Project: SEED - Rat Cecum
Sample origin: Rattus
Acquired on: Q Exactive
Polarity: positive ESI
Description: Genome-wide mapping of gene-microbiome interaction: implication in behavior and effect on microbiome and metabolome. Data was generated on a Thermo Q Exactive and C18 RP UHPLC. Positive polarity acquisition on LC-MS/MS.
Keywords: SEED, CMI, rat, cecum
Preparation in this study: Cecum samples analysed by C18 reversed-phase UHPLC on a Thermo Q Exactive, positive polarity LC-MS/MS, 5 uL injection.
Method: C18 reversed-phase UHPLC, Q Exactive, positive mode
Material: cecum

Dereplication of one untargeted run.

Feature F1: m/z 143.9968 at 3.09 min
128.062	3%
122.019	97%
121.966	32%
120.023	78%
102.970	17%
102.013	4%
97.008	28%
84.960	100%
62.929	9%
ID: No confident match or formula.

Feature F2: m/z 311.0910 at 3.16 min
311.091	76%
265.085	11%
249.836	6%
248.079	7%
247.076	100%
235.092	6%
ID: The ion is C18H15O5+.
Fragment ions: m/z 247.076 C17H11O2+ loss of CH2O2 + H2O; m/z 265.085 C17H13O3+ loss of CH2O2; m/z 311.091 precursor

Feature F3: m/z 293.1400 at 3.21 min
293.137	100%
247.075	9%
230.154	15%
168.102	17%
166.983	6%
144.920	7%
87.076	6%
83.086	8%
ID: Unknown.

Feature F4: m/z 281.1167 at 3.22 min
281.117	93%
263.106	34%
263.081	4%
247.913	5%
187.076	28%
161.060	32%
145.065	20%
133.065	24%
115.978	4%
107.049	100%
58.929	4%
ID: The ion is C18H17O3+.
Fragment ions: m/z 107.049 C7H7O+; m/z 133.065 C9H9O+; m/z 145.065 C10H9O+; m/z 161.060 C10H9O2+; m/z 187.076 C12H11O2+ loss of C6H6O; m/z 263.106 C18H15O2+ loss of H2O; m/z 281.117 precursor

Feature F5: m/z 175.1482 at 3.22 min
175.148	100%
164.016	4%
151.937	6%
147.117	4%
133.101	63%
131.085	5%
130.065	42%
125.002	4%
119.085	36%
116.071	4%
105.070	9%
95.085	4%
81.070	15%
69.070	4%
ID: The ion is C13H19+.
Fragment ions: m/z 69.070 C5H9+; m/z 81.070 C6H9+ loss of C7H10; m/z 95.085 C7H11+ loss of C6H8; m/z 105.070 C8H9+ loss of C5H10; m/z 119.085 C9H11+ loss of C4H8; m/z 131.085 C10H11+ loss of C3H8; m/z 133.101 C10H13+ loss of C3H6; m/z 147.117 C11H15+ loss of C2H4; m/z 175.148 precursor

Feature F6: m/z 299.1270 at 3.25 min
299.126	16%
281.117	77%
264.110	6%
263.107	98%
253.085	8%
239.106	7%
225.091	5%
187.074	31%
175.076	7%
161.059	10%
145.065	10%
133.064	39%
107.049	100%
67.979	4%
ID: C18H18O4, seen as [M+H]+. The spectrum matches Enterolactone, O=C1OCC(Cc2cccc(O)c2)C1Cc1cccc(O)c1 (MSI level 2). (Furanoid lignans).
Fragment ions: m/z 107.049 C7H7O+ (*Cc1cccc(O)c1); m/z 133.064 C9H9O+; m/z 145.065 C10H9O+; m/z 161.059 C10H9O2+; m/z 187.074 C12H11O2+; m/z 239.106 C16H15O2+ loss of C2H4O2; m/z 263.107 C18H15O2+ loss of 2 H2O; m/z 281.117 C18H17O3+ loss of H2O; m/z 299.126 precursor

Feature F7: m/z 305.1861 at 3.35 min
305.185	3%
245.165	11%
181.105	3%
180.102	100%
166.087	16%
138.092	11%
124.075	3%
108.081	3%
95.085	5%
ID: The ion is C17H25N2O3+.
Fragment ions: m/z 95.085 C7H11+; m/z 138.092 C8H12NO+; m/z 166.087 C9H12NO2+; m/z 180.102 C10H14NO2+; m/z 245.165 C15H21N2O+ loss of C2H4O2; m/z 305.185 precursor

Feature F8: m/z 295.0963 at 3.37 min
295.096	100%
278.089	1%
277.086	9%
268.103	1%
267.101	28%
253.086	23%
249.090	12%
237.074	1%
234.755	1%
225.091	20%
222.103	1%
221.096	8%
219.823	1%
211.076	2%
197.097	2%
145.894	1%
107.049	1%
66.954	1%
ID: The ion is C18H15O4+.
Fragment ions: m/z 107.049 C7H7O+; m/z 197.097 C14H13O+ loss of C4H2O3; m/z 211.076 C14H11O2+ loss of C4H4O2; m/z 221.096 C16H13O+ loss of C2H2O3; m/z 225.091 C15H13O2+ loss of C3H2O2; m/z 249.090 C17H13O2+ loss of CH2O2; m/z 253.086 C16H13O3+ loss of C2H2O; m/z 267.101 C17H15O3+ loss of CO; m/z 277.086 C18H13O3+ loss of H2O; m/z 295.096 precursor

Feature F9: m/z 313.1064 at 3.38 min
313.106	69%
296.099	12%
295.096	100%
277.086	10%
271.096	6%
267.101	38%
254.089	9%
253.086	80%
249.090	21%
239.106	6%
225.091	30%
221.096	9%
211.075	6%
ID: Likely formula C18H16O5 ([M+H]+, ion C18H17O5+).
Fragment ions: m/z 211.075 C14H11O2+; m/z 221.096 C16H13O+ loss of C2H4O4; m/z 225.091 C15H13O2+ loss of C3H4O3; m/z 239.106 C16H15O2+ loss of C2H2O3; m/z 249.090 C17H13O2+ loss of CH2O2 + H2O; m/z 253.086 C16H13O3+ loss of C2H4O2; m/z 267.101 C17H15O3+ loss of CH2O2; m/z 271.096 C16H15O4+ loss of C2H2O; m/z 277.086 C18H13O3+ loss of 2 H2O; m/z 295.096 C18H15O4+ loss of H2O; m/z 313.106 precursor

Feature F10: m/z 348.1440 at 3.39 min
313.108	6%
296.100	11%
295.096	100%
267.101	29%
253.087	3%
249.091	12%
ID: The ion is C18H22NO6+.
Fragment ions: m/z 249.091 C17H13O2+ loss of CH9NO4; m/z 267.101 C17H15O3+ loss of CH7NO3; m/z 295.096 C18H15O4+ loss of 2 H2O + NH3; m/z 313.108 C18H17O5+ loss of H2O + NH3

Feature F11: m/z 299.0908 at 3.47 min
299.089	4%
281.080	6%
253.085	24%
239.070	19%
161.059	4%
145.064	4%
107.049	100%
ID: The ion is C17H15O5+.
Fragment ions: m/z 107.049 C7H7O+; m/z 145.064 C10H9O+; m/z 161.059 C10H9O2+; m/z 239.070 C15H11O3+ loss of C2H4O2; m/z 253.085 C16H13O3+ loss of CH2O2; m/z 281.080 C17H13O4+ loss of H2O; m/z 299.089 precursor

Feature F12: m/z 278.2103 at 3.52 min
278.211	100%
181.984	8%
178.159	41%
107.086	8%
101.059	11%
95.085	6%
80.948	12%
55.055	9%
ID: The ion is C17H28NO2+.
Fragment ions: m/z 55.055 C4H7+; m/z 95.085 C7H11+; m/z 101.059 C5H9O2+; m/z 107.086 C8H11+; m/z 178.159 C12H20N+; m/z 278.211 precursor

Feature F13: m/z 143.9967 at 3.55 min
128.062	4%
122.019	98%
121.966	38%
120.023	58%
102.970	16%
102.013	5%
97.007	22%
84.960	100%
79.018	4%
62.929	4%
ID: No confident match or formula.

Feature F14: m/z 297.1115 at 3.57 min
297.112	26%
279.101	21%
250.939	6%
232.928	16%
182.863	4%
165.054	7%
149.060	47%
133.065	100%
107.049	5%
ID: The ion is C18H17O4+.
Fragment ions: m/z 107.049 C7H7O+; m/z 133.065 C9H9O+; m/z 149.060 C9H9O2+; m/z 165.054 C9H9O3+; m/z 279.101 C18H15O3+ loss of H2O; m/z 297.112 precursor

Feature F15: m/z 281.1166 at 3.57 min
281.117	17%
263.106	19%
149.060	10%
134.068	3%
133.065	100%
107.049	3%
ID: The ion is C18H17O3+. Class: Furanoid lignans.
Candidates for C18H18O4 [M+H-H2O]+, with the chance of each: Enterolactone, O=C1OCC(Cc2cccc(O)c2)C1Cc1cccc(O)c1: 30%; none of these: 70%
Fragment ions: m/z 133.065 C9H9O+; m/z 149.060 C9H9O2+; m/z 263.106 C18H15O2+ loss of H2O; m/z 281.117 precursor

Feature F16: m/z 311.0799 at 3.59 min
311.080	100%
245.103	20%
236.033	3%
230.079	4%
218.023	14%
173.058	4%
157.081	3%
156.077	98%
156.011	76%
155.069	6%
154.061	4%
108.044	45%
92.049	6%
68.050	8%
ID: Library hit: Sulfadimethoxine; C12H14N4O4S; [M+H]+; COc1cc(NS(=O)(=O)c2ccc(N)cc2)nc(OC)n1. The spectrum does not separate it from Sulfadoxine (COc1ncnc(NS(=O)(=O)c2ccc(N)cc2)c1OC). (Benzene and substituted derivatives).
Fragment ions: m/z 92.049 C6H6N+; m/z 108.044 C6H6NO+; m/z 154.061 C6H8N3O2+; m/z 156.011 C6H6NO2S+; m/z 156.077 C6H10N3O2+; m/z 218.023 C6H8N3O4S+ loss of C6H7N; m/z 245.103 C12H13N4O2+ loss of H2O2S; m/z 311.080 precursor

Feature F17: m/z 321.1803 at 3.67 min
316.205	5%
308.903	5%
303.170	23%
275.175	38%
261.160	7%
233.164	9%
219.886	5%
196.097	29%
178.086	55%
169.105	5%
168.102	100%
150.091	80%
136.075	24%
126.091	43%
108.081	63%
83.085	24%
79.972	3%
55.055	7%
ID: Likely formula C17H24N2O4 ([M+H]+, ion C17H25N2O4+).
Fragment ions: m/z 55.055 C4H7+; m/z 83.085 C6H11+; m/z 108.081 C7H10N+; m/z 126.091 C7H12NO+; m/z 136.075 C8H10NO+; m/z 150.091 C9H12NO+; m/z 168.102 C9H14NO2+; m/z 178.086 C10H12NO2+; m/z 196.097 C10H14NO3+; m/z 233.164 C14H21N2O+ loss of C3H4O3; m/z 261.160 C15H21N2O2+ loss of C2H4O2; m/z 275.175 C16H23N2O2+ loss of CH2O2; m/z 303.170 C17H23N2O3+ loss of H2O

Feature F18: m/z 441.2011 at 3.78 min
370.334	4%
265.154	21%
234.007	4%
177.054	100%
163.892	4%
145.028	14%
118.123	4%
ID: [M+H]+ of C24H28N2O6: Diferuloyl putrescine, COc1cc(C=CC(=O)NCCCCNC(=O)C=Cc2ccc(O)c(OC)c2)ccc1O.
Candidates for C24H28N2O6 [M+H]+, with the chance of each: Diferuloyl putrescine, COc1cc(C=CC(=O)NCCCCNC(=O)C=Cc2ccc(O)c(OC)c2)ccc1O: 92%; none of these: 8%
Fragment ions: m/z 145.028 C9H5O2+; m/z 177.054 C10H9O3+ feruloyl acylium; m/z 265.154 C14H21N2O3+ (*NCCCCNC(=O)C=Cc1ccc(O)c(OC)c1)

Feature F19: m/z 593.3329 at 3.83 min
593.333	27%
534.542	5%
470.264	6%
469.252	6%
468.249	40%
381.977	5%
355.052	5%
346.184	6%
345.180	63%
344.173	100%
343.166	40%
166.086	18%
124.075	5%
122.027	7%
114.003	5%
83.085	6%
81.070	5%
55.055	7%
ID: Likely formula C33H44N4O6 ([M+H]+, ion C33H45N4O6+). Class: Tetrapyrroles and derivatives.
Candidates for C33H44N4O6 [M+H]+, with the chance of each: Urobilinogen, CCC1=C(C)C(Cc2[nH]c(Cc3[nH]c(CC4NC(=O)C(C)=C4CC)c(C)c3CCC(=O)O)c(CCC(=O)O)c2C)NC1=O: 49%; CCC=C(C)C(CC1=NC(=Cc2[nH]c(CC3NC(=O)C(C)=C3CC)c(C)c2CCC(=O)O)C(CCC(=O)O)=C1C)NC=O: 4%; none of these: 47%
Fragment ions: m/z 55.055 C4H7+; m/z 81.070 C6H9+; m/z 83.085 C6H11+; m/z 124.075 C7H10NO+; m/z 166.086 C9H12NO2+; m/z 343.166 C19H23N2O4+; m/z 344.173 C19H24N2O4+•; m/z 345.180 C19H25N2O4+; m/z 468.249 C26H34N3O5+; m/z 470.264 C26H36N3O5+; m/z 593.333 precursor

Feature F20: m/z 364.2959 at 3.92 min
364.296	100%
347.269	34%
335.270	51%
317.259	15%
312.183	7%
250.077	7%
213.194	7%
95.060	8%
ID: The ion is C21H38N3O2+.
Fragment ions: m/z 95.060 C5H7N2+; m/z 317.259 C20H33N2O+ loss of CH5NO; m/z 335.270 C20H35N2O2+ loss of CH3N; m/z 347.269 C21H35N2O2+ loss of NH3; m/z 364.296 precursor

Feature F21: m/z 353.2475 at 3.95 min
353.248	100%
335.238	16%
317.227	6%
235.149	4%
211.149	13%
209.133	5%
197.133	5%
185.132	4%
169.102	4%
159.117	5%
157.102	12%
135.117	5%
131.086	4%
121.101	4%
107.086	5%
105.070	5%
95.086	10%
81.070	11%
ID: The ion is C24H33O2+. Class: Steroids and steroid derivatives.
Fragment ions: m/z 81.070 C6H9+; m/z 95.086 C7H11+; m/z 105.070 C8H9+; m/z 107.086 C8H11+; m/z 121.101 C9H13+; m/z 131.086 C10H11+; m/z 135.117 C10H15+; m/z 157.102 C12H13+; m/z 159.117 C12H15+; m/z 169.102 C13H13+; m/z 185.132 C14H17+; m/z 197.133 C15H17+; m/z 209.133 C16H17+; m/z 211.149 C16H19+; m/z 235.149 C18H19+; m/z 317.227 C24H29+ loss of 2 H2O; m/z 335.238 C24H31O+ loss of H2O; m/z 353.248 precursor

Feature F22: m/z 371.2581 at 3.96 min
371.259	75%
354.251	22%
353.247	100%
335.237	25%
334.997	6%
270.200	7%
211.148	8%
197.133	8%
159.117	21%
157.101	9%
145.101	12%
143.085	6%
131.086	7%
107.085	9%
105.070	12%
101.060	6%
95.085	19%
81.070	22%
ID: The ion is C24H35O3+. Class: Steroids and steroid derivatives.
Fragment ions: m/z 81.070 C6H9+; m/z 95.085 C7H11+; m/z 101.060 C5H9O2+; m/z 105.070 C8H9+; m/z 107.085 C8H11+; m/z 131.086 C10H11+; m/z 143.085 C11H11+; m/z 145.101 C11H13+; m/z 157.101 C12H13+; m/z 159.117 C12H15+; m/z 197.133 C15H17+; m/z 211.148 C16H19+; m/z 335.237 C24H31O+ loss of 2 H2O; m/z 353.247 C24H33O2+ loss of H2O; m/z 371.259 precursor

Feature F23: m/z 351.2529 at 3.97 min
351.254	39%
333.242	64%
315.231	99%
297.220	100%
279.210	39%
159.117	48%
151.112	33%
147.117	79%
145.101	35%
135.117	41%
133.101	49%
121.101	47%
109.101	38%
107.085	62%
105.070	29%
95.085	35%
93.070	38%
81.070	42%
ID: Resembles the [M+H-H2O]+ spectrum of aphidicolin (CC1(CO)C(O)CCC2(C)C1CCC1CC3CC12CCC3(O)CO, m/z 321.2424); the precursor differs by +CH2O. That gives C21H35O4+. The link is tentative.
Fragment ions: m/z 81.070 C6H9+; m/z 93.070 C7H9+; m/z 95.085 C7H11+; m/z 105.070 C8H9+; m/z 107.085 C8H11+; m/z 109.101 C8H13+; m/z 121.101 C9H13+; m/z 133.101 C10H13+; m/z 135.117 C10H15+; m/z 145.101 C11H13+; m/z 147.117 C11H15+; m/z 151.112 C10H15O+; m/z 159.117 C12H15+; m/z 297.220 C21H29O+ loss of 3 H2O; m/z 315.231 C21H31O2+ loss of 2 H2O; m/z 333.242 C21H33O3+ loss of H2O; m/z 351.254 precursor

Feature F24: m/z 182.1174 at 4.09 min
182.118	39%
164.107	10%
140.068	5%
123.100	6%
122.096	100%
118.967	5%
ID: Likely formula C10H15NO2 ([M+H]+, ion C10H16NO2+).
Fragment ions: m/z 122.096 C8H12N+ loss of C2H4O2; m/z 164.107 C10H14NO+ loss of H2O; m/z 182.118 precursor

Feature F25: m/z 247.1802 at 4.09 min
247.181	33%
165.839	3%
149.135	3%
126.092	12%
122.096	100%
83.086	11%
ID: The ion is C15H23N2O+.
Fragment ions: m/z 83.086 C6H11+; m/z 122.096 C8H12N+; m/z 126.092 C7H12NO+; m/z 247.181 precursor

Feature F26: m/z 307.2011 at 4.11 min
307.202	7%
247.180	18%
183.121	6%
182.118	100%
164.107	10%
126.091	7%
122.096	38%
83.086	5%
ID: Tentative composition C17H27N2O3+.
Fragment ions: m/z 83.086 C6H11+; m/z 122.096 C8H12N+; m/z 126.091 C7H12NO+; m/z 164.107 C10H14NO+; m/z 182.118 C10H16NO2+; m/z 247.180 C15H23N2O+ loss of C2H4O2; m/z 307.202 precursor

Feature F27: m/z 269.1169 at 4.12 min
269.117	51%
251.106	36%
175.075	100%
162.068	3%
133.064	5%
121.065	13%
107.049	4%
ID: The ion is C17H17O3+.
Candidates, with the chance of each: Diphenolic acid, CC(CCC(=O)O)(c1ccc(O)cc1)c1ccc(O)cc1 as [M+H-H2O]+: 29%; CC(=O)C(=Cc1ccc(O)cc1)Cc1ccc(O)cc1 as [M+H]+: 6%; none of these: 65%
Fragment ions: m/z 121.065 C8H9O+; m/z 133.064 C9H9O+; m/z 175.075 C11H11O2+ loss of C6H6O; m/z 251.106 C17H15O2+ loss of H2O; m/z 269.117 precursor

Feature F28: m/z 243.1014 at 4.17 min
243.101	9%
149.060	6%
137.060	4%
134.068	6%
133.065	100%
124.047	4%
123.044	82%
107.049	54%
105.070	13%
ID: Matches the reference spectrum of Equol. Formula C15H14O3, ion [M+H]+, structure Oc1ccc(C2COc3cc(O)ccc3C2)cc1.
Fragment ions: m/z 105.070 C8H9+; m/z 107.049 C7H7O+ hydroxybenzyl; m/z 123.044 C7H7O2+; m/z 133.065 C9H9O+; m/z 137.060 C8H9O2+; m/z 149.060 C9H9O2+ (*C1COc2cc(O)ccc2C1); m/z 243.101 precursor

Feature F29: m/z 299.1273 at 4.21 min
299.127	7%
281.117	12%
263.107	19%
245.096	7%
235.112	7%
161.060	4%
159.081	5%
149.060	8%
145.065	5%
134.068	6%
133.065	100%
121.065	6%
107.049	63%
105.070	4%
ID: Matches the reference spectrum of Enterolactone. Formula C18H18O4, ion [M+H]+, structure O=C1OCC(Cc2cccc(O)c2)C1Cc1cccc(O)c1. Class: Lignans, neolignans and related compounds / Furanoid lignans.
Fragment ions: m/z 105.070 C8H9+; m/z 107.049 C7H7O+ (*Cc1cccc(O)c1); m/z 121.065 C8H9O+; m/z 133.065 C9H9O+; m/z 145.065 C10H9O+; m/z 149.060 C9H9O2+; m/z 159.081 C11H11O+; m/z 161.060 C10H9O2+; m/z 235.112 C17H15O+ loss of CH2O2 + H2O; m/z 245.096 C18H13O+ loss of 3 H2O; m/z 263.107 C18H15O2+ loss of 2 H2O; m/z 281.117 C18H17O3+ loss of H2O; m/z 299.127 precursor
